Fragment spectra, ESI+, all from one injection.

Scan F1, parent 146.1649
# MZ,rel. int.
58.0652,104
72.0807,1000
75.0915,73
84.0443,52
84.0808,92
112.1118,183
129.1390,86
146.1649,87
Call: Level 2: spermidine | C7H19N3 | [M+H]+ | NCCCCNCCCN. Class: Organonitrogen compounds. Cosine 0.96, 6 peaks. tR 367 s. Energy setting: 50.

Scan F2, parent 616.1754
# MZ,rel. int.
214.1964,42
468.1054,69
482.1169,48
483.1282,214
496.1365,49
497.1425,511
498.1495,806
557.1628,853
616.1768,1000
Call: Unknown. tR 368 s. Energy setting: 50.

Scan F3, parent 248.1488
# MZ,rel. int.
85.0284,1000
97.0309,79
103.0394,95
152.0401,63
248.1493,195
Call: Ion formula C11H22NO5+; adduct and structure open. tR 368 s. Energy setting: 50.

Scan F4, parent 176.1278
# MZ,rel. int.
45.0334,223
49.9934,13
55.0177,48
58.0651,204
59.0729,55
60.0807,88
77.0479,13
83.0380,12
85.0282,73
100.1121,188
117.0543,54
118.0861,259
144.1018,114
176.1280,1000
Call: Ion formula C8H18NO3+; adduct and structure open. tR 369 s. Energy setting: 50.

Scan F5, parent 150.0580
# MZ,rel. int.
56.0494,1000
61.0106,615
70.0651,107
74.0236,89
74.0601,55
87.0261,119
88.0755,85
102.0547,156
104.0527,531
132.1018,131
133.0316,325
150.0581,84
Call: Level 2: Methionine | C5H11NO2S | [M+H]+ | CSCCC(N)C(=O)O. Class: Carboxylic acids and derivatives. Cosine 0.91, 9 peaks. tR 369 s. Energy setting: 50.

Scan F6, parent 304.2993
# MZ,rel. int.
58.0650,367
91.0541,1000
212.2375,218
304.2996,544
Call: [M]+ of C21H38N: Benzododecinium, CCCCCCCCCCCC[N+](C)(C)Cc1ccccc1, or an isomer much like it. Likely class: Benzene and substituted derivatives. tR 369 s. Energy setting: 50.
Structure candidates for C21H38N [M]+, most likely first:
- Benzododecinium, CCCCCCCCCCCC[N+](C)(C)Cc1ccccc1 (0.97)
- not listed (0.03)

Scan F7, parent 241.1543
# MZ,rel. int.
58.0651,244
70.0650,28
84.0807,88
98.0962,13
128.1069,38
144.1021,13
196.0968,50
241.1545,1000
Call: Ion formula C12H21N2O3+; adduct and structure open. Likely class: Carboxylic acids and derivatives. tR 370 s. Energy setting: 50.

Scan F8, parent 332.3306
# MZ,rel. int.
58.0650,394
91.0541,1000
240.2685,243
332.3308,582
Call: [M]+ of C23H42N: Benzyl-dimethyl-tetradecylammonium, CCCCCCCCCCCCCC[N+](C)(C)Cc1ccccc1, or an isomer much like it. Likely class: Benzene and substituted derivatives. tR 370 s. Energy setting: 50.
Structure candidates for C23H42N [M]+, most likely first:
- Benzyl-dimethyl-tetradecylammonium, CCCCCCCCCCCCCC[N+](C)(C)Cc1ccccc1 (0.97)
- not listed (0.03)

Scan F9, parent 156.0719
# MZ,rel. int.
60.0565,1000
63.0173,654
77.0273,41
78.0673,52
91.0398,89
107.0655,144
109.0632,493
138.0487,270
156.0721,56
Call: No annotation. tR 370 s. Energy setting: 50.

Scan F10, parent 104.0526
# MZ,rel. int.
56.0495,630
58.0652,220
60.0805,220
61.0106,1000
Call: Ion formula C4H10NS+; adduct and structure open. Possibly formed in the source. tR 370 s. Energy setting: 50.

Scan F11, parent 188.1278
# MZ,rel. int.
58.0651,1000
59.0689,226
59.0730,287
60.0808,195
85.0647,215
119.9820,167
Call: Ion formula C9H18NO3+; adduct and structure open. tR 370 s. Energy setting: 50.

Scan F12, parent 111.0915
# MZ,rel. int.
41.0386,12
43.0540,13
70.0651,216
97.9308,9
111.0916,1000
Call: Ion formula C6H11N2+; adduct and structure open. tR 371 s. Energy setting: 50.

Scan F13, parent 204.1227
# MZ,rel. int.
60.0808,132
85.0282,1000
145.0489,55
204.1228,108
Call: Ion formula C9H18NO4+; adduct and structure open. Likely class: Carboxylic acids and derivatives. tR 371 s. Energy setting: 50.

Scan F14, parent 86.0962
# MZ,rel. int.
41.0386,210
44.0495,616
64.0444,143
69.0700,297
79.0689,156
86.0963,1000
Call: Ion formula C5H12N+; adduct and structure open. Possibly formed in the source. tR 371 s. Energy setting: 50.

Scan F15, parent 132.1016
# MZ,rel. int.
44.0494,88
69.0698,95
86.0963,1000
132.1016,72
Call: Ion formula C6H14NO2+; adduct and structure open. Likely class: Carboxylic acids and derivatives. tR 372 s. Energy setting: 50.

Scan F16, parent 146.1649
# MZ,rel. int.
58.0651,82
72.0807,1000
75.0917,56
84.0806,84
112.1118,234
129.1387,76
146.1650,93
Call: [M+H]+ of spermidine (C7H19N3); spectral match. NCCCCNCCCN. Compound class: Organonitrogen compounds. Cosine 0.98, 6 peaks. tR 372 s. Energy setting: 50.

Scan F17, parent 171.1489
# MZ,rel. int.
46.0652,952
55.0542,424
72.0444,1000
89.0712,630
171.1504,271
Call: Likely formula C9H18N2O ([M+H]+, ion C9H19N2O+). Likely class: Organic carbonic acids and derivatives. tR 372 s. Energy setting: 50.
Structure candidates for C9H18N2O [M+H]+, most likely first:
- 3-Cyclohexyl-1,1-dimethylurea, CN(C)C(=O)NC1CCCCC1 (0.31)
- not listed (0.69)

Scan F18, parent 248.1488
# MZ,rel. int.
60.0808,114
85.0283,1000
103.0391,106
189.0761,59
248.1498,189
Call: Lipid CAR 4:0;O (C11H21NO5, [M+H]+), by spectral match. Class: acylcarnitine. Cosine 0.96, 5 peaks. tR 373 s. Energy setting: 50.

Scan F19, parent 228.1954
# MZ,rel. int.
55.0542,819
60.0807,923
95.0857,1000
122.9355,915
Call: Ion formula C13H26NO2+; adduct and structure open. tR 373 s. Energy setting: 50.

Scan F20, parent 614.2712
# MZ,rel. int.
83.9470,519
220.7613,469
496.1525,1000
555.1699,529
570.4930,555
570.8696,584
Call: No annotation. tR 373 s. Energy setting: 50.

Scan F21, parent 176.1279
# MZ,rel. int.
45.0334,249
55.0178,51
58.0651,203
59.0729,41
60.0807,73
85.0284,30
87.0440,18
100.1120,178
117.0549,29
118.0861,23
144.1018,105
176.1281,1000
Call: Ion formula C8H18NO3+; adduct and structure open. tR 373 s. Energy setting: 50.

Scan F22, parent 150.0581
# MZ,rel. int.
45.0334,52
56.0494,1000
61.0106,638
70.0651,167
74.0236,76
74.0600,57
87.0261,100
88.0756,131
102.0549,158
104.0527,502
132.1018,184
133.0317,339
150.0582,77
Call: Level 2: Methionine | C5H11NO2S | [M+H]+ | CSCCC(N)C(=O)O. (Organic acids and derivatives > Carboxylic acids and derivatives). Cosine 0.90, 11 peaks. tR 374 s. Energy setting: 50.

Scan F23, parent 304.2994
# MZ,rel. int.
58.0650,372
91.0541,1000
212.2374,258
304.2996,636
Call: [M]+ of C21H38N: Benzododecinium, CCCCCCCCCCCC[N+](C)(C)Cc1ccccc1, or an isomer much like it. Likely class: Benzene and substituted derivatives. tR 374 s. Energy setting: 50.
Structure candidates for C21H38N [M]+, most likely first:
- Benzododecinium, CCCCCCCCCCCC[N+](C)(C)Cc1ccccc1 (0.97)
- not listed (0.03)

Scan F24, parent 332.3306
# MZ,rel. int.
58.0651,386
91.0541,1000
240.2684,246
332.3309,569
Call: [M]+ of C23H42N: Benzyl-dimethyl-tetradecylammonium, CCCCCCCCCCCCCC[N+](C)(C)Cc1ccccc1, or an isomer much like it. Likely class: Benzene and substituted derivatives. tR 374 s. Energy setting: 50.
Structure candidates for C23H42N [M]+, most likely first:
- Benzyl-dimethyl-tetradecylammonium, CCCCCCCCCCCCCC[N+](C)(C)Cc1ccccc1 (0.97)
- not listed (0.03)

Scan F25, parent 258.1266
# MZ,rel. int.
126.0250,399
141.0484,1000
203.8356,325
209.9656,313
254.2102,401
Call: No confident match or formula. tR 375 s. Energy setting: 50.

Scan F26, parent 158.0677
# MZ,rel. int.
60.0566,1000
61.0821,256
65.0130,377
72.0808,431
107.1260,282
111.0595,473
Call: Unassigned. tR 375 s. Energy setting: 50.

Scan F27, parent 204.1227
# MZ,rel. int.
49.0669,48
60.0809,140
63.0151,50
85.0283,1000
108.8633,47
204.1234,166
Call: Ion formula C9H18NO4+; adduct and structure open. tR 375 s. Energy setting: 50.

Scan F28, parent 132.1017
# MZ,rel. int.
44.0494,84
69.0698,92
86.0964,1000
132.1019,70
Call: Ion formula C6H14NO2+; adduct and structure open. Likely class: Carboxylic acids and derivatives. tR 376 s. Energy setting: 50.

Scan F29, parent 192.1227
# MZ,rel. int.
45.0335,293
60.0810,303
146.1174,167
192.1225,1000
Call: Ion formula C8H18NO4+; adduct and structure open. tR 376 s. Energy setting: 50.

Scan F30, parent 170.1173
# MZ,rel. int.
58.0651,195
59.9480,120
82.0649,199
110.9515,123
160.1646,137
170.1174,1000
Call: Ion formula C9H16NO2+; adduct and structure open. tR 376 s. Energy setting: 50.
Structure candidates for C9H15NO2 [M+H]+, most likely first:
- C=CC1(O)CC(N(C)C)=CC1O (in silico) (0.07)
- 1-ethyl-5-(2-hydroxyethyl)-2,3-dihydropyridin-4-one, CCN1C=C(CCO)C(=O)CC1 (0.03)
- not listed (0.90)

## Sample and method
Mass spectrometer: Thermo Orbitrap Exploris 240
Run type: pooled QC
Sample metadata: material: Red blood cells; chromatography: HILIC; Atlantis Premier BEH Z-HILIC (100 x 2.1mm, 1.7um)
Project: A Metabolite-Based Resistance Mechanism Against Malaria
